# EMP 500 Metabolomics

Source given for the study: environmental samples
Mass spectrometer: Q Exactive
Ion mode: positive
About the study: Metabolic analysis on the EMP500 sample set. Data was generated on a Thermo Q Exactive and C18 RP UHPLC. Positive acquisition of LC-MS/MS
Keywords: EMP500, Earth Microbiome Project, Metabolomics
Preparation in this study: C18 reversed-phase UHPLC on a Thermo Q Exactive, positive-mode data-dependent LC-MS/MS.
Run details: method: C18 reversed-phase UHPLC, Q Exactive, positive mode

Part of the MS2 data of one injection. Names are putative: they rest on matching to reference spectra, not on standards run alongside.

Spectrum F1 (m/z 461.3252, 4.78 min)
57.0703,19(C4H9+) 69.0701,100(C5H9+) 81.0699,19(C6H9+) 83.0855,56(C6H11+) 93.0699,21(C7H9+)
95.0853,23(C7H11+) 107.0856,20(C8H11+) 109.1013,15(C8H13+) 111.0803,14(C7H11O+) 121.0647,24(C8H9O+)
125.1322,19(C9H17+) 173.0958,22(C12H13O+) 191.1065,49(C12H15O2+) 245.1532,20(C16H21O2+) 305.2464,83(C20H33O2+)
397.3104,32(C27H41O2+ (loss of CH2O2 + H2O)) 425.3047,30(C28H41O3+ (loss of 2 H2O)) 443.3156,37(C28H43O4+ (loss of H2O))
-> The ion is C28H45O5+. (p = 0.98)

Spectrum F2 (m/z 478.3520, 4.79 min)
57.0703,33(C4H9+) 69.0702,100(C5H9+) 81.0699,47(C6H9+) 83.0855,74(C6H11+) 93.0699,37(C7H9+)
95.0855,53(C7H11+) 97.1014,18(C7H13+) 107.0856,27(C8H11+) 109.1011,20(C8H13+) 121.0644,28(C8H9O+)
121.1011,23(C9H13+) 125.1325,25(C9H17+) 131.0856,17(C10H11+) 135.1170,18(C10H15+) 191.1064,32(C12H15O2+)
305.2469,68(C20H33O2+) 425.3058,25(C28H41O3+ (loss of 2 H2O + NH3)) 443.3169,30(C28H43O4+ (loss of H2O + NH3))
-> The ion is C28H48NO5+. (p = 1.00)

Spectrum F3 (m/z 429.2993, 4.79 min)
57.0703,19(C4H9+) 69.0701,100(C5H9+) 81.0700,11(C6H9+) 83.0856,30(C6H11+) 107.0855,14(C8H11+)
125.1324,11(C9H17+) 131.0853,12(C10H11+) 177.0910,10(C11H13O2+) 223.1481,16(C17H19+) 225.1637,13(C17H21+)
227.1429,12(C16H19O+) 241.1584,15(C17H21O+) 251.1431,18 269.1530,52(C18H21O2+) 287.1635,56(C18H23O3+)
305.1733,55(C18H25O4+) 411.2886,40(C27H39O3+ (loss of H2O)) 429.2985,17(C27H41O4+ precursor)
-> The ion is C27H41O4+. (p = 0.99)

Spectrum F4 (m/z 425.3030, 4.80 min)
57.0704,22(C4H9+) 69.0702,100(C5H9+) 81.0700,28(C6H9+) 83.0856,34(C6H11+) 93.0699,14(C7H9+)
95.0853,17(C7H11+) 107.0855,20(C8H11+) 109.1009,12(C8H13+) 119.0854,12(C9H11+) 145.1012,15(C11H13+)
163.1483,14(C12H19+) 173.0959,19(C12H13O+) 255.1741,23(C18H23O+) 265.1585,14(C19H21O+) 283.1683,17(C19H23O2+)
301.1796,15(C19H25O3+) 389.2831,12(C28H37O+ (loss of 2 H2O)) 407.2950,26(C28H39O2+ (loss of H2O))
-> The ion is C28H41O3+. Likely class: Steroids and steroid derivatives. (p = 1.00)

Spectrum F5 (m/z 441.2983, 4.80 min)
57.0703,22(C4H9+) 69.0701,100(C5H9+) 81.0699,19(C6H9+) 83.0856,35(C6H11+) 95.0854,21(C7H11+)
107.0855,14(C8H11+) 121.1010,16(C9H13+) 125.1324,14(C9H17+) 135.1168,19(C10H15+) 137.1323,12(C10H17+)
139.1116,14(C9H15O+) 161.1325,14(C12H17+) 271.1690,23(C18H23O2+) 299.1635,17(C19H23O3+) 317.1743,30(C19H25O4+)
399.2889,12(C26H39O3+ (loss of C2H2O)) 423.2889,27(C28H39O3+ (loss of H2O)) 441.3000,39(C28H41O4+ precursor)
-> The ion is C28H41O4+. (p = 0.99)

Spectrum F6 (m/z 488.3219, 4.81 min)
69.0701,42(C5H9+) 95.0854,89(C7H11+) 97.1011,49(C7H13+) 107.0854,100(C8H11+) 109.1011,48(C8H13+)
119.0854,35(C9H11+) 121.1010,76(C9H13+) 123.1166,37(C9H15+) 133.1010,53(C10H13+) 135.1166,40(C10H15+)
137.1323,51(C10H17+) 147.1167,92(C11H15+) 151.1480,73(C11H19+) 163.1479,71(C12H19+) 177.1636,42(C13H21+)
217.1949,67(C16H25+) 221.1535,64(C14H21O2+) 291.2310,100(C19H31O2+)
-> Ion C25H46NO8+, likely [M+NH4]+ of C25H42O8; structure open. (p = 0.99)

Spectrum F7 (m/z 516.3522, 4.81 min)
69.0701,21(C5H9+) 95.0854,41(C7H11+) 97.1011,25(C7H13+) 107.0854,49(C8H11+) 109.1011,28(C8H13+)
121.1011,39(C9H13+) 123.1167,23(C9H15+) 133.1010,26(C10H13+) 135.1167,26(C10H15+) 137.1323,29(C10H17+)
147.1168,40(C11H15+) 151.1479,45(C11H19+) 163.1480,39(C12H19+) 177.1635,27(C13H21+) 217.1951,45(C16H25+)
221.1535,44(C14H21O2+) 291.2311,100(C19H31O2+) 351.2527,46(C21H35O4+)
-> Ion C27H50NO8+, likely [M+NH4]+ of C27H46O8; structure open. (p = 0.98)

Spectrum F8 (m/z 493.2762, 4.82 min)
69.0701,4(C5H9+) 81.0699,2(C6H9+) 83.0104,16(C2H4NaO2+) 95.0854,5(C7H11+) 97.1012,3(C7H13+)
107.0854,6(C8H11+) 109.1011,2(C8H13+) 119.0854,2(C9H11+) 121.1010,4(C9H13+) 133.1009,3(C10H13+)
135.1167,2(C10H15+) 147.1167,5(C11H15+) 163.1478,2(C12H19+) 373.2347,30(C21H34NaO4+) 374.2379,3
433.2556,40(C23H38NaO6+ (loss of C2H4O2)) 434.2591,5 493.2766,100(C25H42NaO8+ precursor)
-> Ion C25H42NaO8+, likely [M+Na]+ of C25H42O8; structure open. (p = 0.99)

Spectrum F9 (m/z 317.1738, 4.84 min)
81.0700,6(C6H9+) 83.0856,6(C6H11+) 93.0700,13(C7H9+) 95.0855,7(C7H11+) 105.0700,8(C8H9+)
107.0856,6(C8H11+) 109.1014,7(C8H13+) 133.1013,9(C10H13+) 137.0963,6(C9H13O+) 145.1014,10(C11H13+)
161.0961,12(C11H13O+) 175.1114,11(C12H15O+) 203.1056,9(C13H15O2+) 225.1637,24(C17H21+ (loss of C2H4O4)) 243.1741,17(C17H23O+ (loss of C2H2O3))
253.1589,19(C18H21O+ (loss of CH2O2 + H2O)) 271.1689,50(C18H23O2+ (loss of CH2O2)) 317.1741,100(C19H25O4+ precursor)
-> The ion is C19H25O4+. (p = 1.00) May be an in-source fragment of F5.

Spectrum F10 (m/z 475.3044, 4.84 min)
55.0547,12(C4H7+) 57.0703,21(C4H9+) 69.0702,100(C5H9+) 81.0700,26(C6H9+) 83.0856,41(C6H11+)
95.0854,15(C7H11+) 109.0647,15(C7H9O+) 125.1325,14(C9H17+) 127.0753,26(C7H11O2+) 161.0959,16(C11H13O+)
179.1065,15(C11H15O2+) 189.0910,23(C12H13O2+) 207.1013,11(C12H15O3+) 215.1431,16(C15H19O+) 243.1377,31(C16H19O2+)
303.2304,16(C20H31O2+) 313.2153,25(C21H29O2+) 331.2262,46(C21H31O3+)
-> The ion is C28H43O6+. Likely class: Prenol lipids. (p = 0.98)

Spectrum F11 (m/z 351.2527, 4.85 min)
57.0703,11(C4H9+) 67.0545,15(C5H7+) 69.0702,17(C5H9+) 71.0858,12(C5H11+) 81.0700,15(C6H9+)
83.0857,8(C6H11+) 93.0698,12(C7H9+) 95.0856,18(C7H11+) 97.1010,8(C7H13+) 107.0856,15(C8H11+)
109.1013,12(C8H13+) 119.0856,11(C9H11+) 121.1011,13(C9H13+) 133.1008,9(C10H13+) 135.1166,9(C10H15+)
147.1168,10(C11H15+) 319.2267,10 351.2502,100(C21H35O4+ precursor)
-> [M+H]+ of C21H34O4. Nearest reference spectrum 10-Gingerol, CCCCCCCCCC(O)CC(=O)CCc1ccc(O)c(OC)c1; the fit is partial, so an isomer is as likely. Chain, branch and double-bond positions are not determined. Class: Benzenoids > Phenols.

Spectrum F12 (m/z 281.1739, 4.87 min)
81.0699,9(C6H9+) 95.0854,6(C7H11+) 107.0854,13(C8H11+) 109.0650,4(C7H9O+) 109.1009,4(C8H13+)
111.0440,10(C6H7O2+) 119.0857,5(C9H11+) 125.0594,5(C7H9O2+) 137.0597,100(C8H9O2+) 161.0958,4(C11H13O+)
175.1479,7(C13H19+) 185.1324,9(C14H17+ (loss of C2H8O4)) 203.1428,11(C14H19O+ (loss of C2H6O3)) 213.1274,11(C15H17O+ (loss of CH8O3)) 221.1533,7(C14H21O2+ (loss of C2H4O2))
231.1373,5(C15H19O2+ (loss of CH6O2)) 249.1483,36(C15H21O3+ (loss of CH4O)) 267.1587,44(C15H23O4+ (loss of CH2))
-> The ion is C16H25O4+. (p = 0.99)

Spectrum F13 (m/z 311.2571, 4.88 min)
67.0545,64(C5H7+) 69.0702,37(C5H9+) 71.0858,97(C5H11+) 81.0700,100(C6H9+) 83.0856,30(C6H11+)
93.0699,25(C7H9+) 95.0854,86(C7H11+) 97.1012,43(C7H13+) 99.0804,91(C6H11O+) 107.0854,35(C8H11+)
109.1011,61(C8H13+) 121.1011,26(C9H13+) 123.1168,27(C9H15+) 125.0960,40(C8H13O+) 135.1166,31(C10H15+)
147.1167,44(C11H15+) 261.2205,33(C18H29O+ (loss of CH6O2)) 279.2313,84(C18H31O2+ (loss of CH4O))
-> The ion is C19H35O3+. Likely class: Fatty Acyls. (p = 1.00)

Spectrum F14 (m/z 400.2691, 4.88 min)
107.0854,5(C8H11+) 111.0440,23(C6H7O2+) 125.0596,6(C7H9O2+) 135.1167,7(C10H15+) 137.0596,11(C8H9O2+)
145.1011,5(C11H13+) 163.1116,11(C11H15O+) 181.1222,100(C11H17O2+) 182.1256,5 203.1273,13(C10H19O4+)
249.1481,9 267.1585,21(C15H23O4+)
-> Ion C21H38NO6+, likely [M+NH4]+ of C21H34O6; structure open. (p = 0.99)

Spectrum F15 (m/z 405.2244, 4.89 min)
81.0700,4(C6H9+) 203.1041,14(C11H16NaO2+) 225.1098,100(C10H18NaO4+) 226.1133,4 303.1558,34(C16H24NaO4+)
405.2235,21(C21H34NaO6+ precursor)
-> Ion C21H34NaO6+, likely [M+Na]+ of C21H34O6; structure open. (p = 0.96)

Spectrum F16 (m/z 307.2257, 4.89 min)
67.0545,39(C5H7+) 81.0700,57(C6H9+) 91.0541,33(C7H7+) 93.0698,43(C7H9+) 95.0854,62(C7H11+)
105.0698,34(C8H9+) 107.0854,36(C8H11+) 109.1011,45(C8H13+) 119.0854,42(C9H11+) 121.1011,32(C9H13+)
123.0803,41(C8H11O+) 125.0960,35(C8H13O+) 133.1011,54(C10H13+) 137.0960,57(C9H13O+) 151.1117,41(C10H15O+)
219.1743,100 275.1999,89(C18H27O2+ (loss of CH4O)) 307.2258,41(C19H31O3+ precursor)
-> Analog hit: FA 18:3;O2 | [M+H-H2O]+ | delta +14.0157 | +CH2. That gives C19H31O3+. Reads as one more CH2 (methylated form or homolog). The link is tentative.

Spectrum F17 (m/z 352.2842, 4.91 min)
57.0339,11(C3H5O+) 67.0546,9(C5H7+) 79.0542,7(C6H7+) 81.0700,16(C6H9+) 93.0699,10(C7H9+)
95.0854,12(C7H11+) 105.0698,9(C8H9+) 107.0855,12(C8H11+) 109.1011,7(C8H13+) 119.0854,11(C9H11+)
121.1012,9(C9H13+) 131.0851,8(C10H11+) 133.1011,10(C10H13+) 149.0967,8(C10H13O+) 185.1326,9(C14H17+)
203.1441,8 219.1744,100(C15H23O+) 275.1999,32(C18H27O2+ (loss of C3H11NO))
-> Ion C21H38NO3+, likely [M+NH4]+ of C21H34O3; structure open. (p = 0.77)

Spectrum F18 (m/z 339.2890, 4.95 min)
55.0546,26(C4H7+) 67.0545,57(C5H7+) 69.0701,37(C5H9+) 71.0858,92(C5H11+) 81.0700,100(C6H9+)
83.0856,40(C6H11+) 93.0699,28(C7H9+) 95.0855,92(C7H11+) 99.0803,84(C6H11O+) 105.0699,23(C8H9+)
107.0855,29(C8H11+) 109.1012,44(C8H13+) 121.1011,31(C9H13+) 123.1168,25(C9H15+) 147.1168,70(C11H15+)
165.1272,24(C11H17O+) 261.2211,25(C18H29O+ (loss of C3H10O2)) 279.2311,63(C18H31O2+ (loss of C3H8O))
-> The ion is C21H39O3+. (p = 1.00)

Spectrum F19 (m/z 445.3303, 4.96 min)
57.0703,22(C4H9+) 69.0702,100(C5H9+) 81.0700,30(C6H9+) 83.0856,49(C6H11+) 93.0699,20(C7H9+)
95.0855,24(C7H11+) 107.0854,21(C8H11+) 109.1011,16(C8H13+) 121.1015,16(C9H13+) 125.1324,15
133.1013,24(C10H13+) 145.1010,23(C11H13+) 147.1162,17(C11H15+) 159.1165,17(C12H15+) 163.1117,14(C11H15O+)
409.3103,24(C28H41O2+ (loss of 2 H2O)) 427.3208,41(C28H43O3+ (loss of H2O)) 445.3326,15(C28H45O4+ precursor)
-> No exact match. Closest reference: Ergosterol peroxide, CC(C)C(C)C=CC(C)C1CCC2C1(C)CCC1C23C=CC2(CC(O)CCC12C)OO3 ([M+H]+ 429.3363), shifted by +15.9949 (+O). Likely C28H44O4, observed as [M+H]+. Most simply an extra oxygen (hydroxylated or oxidized form), position undetermined. Treat the relationship as a lead only.

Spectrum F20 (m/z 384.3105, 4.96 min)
57.0704,22(C4H9+) 59.0608,35 67.0548,30(C5H7+) 69.0703,38(C5H9+) 71.0858,17(C5H11+)
80.9481,39 81.0700,100(C6H9+) 83.0855,17(C6H11+) 91.0542,18(C7H7+) 93.0699,45(C7H9+)
95.0855,90(C7H11+) 107.0855,51(C8H11+) 109.1013,58(C8H13+) 119.0853,21(C9H11+) 121.1006,32(C9H13+)
123.1166,17(C9H15+) 147.1169,18(C11H15+) 209.1172,21(C12H17O3+)
-> Best ion formula, uncertain: C22H42NO4+. (p = 0.75)
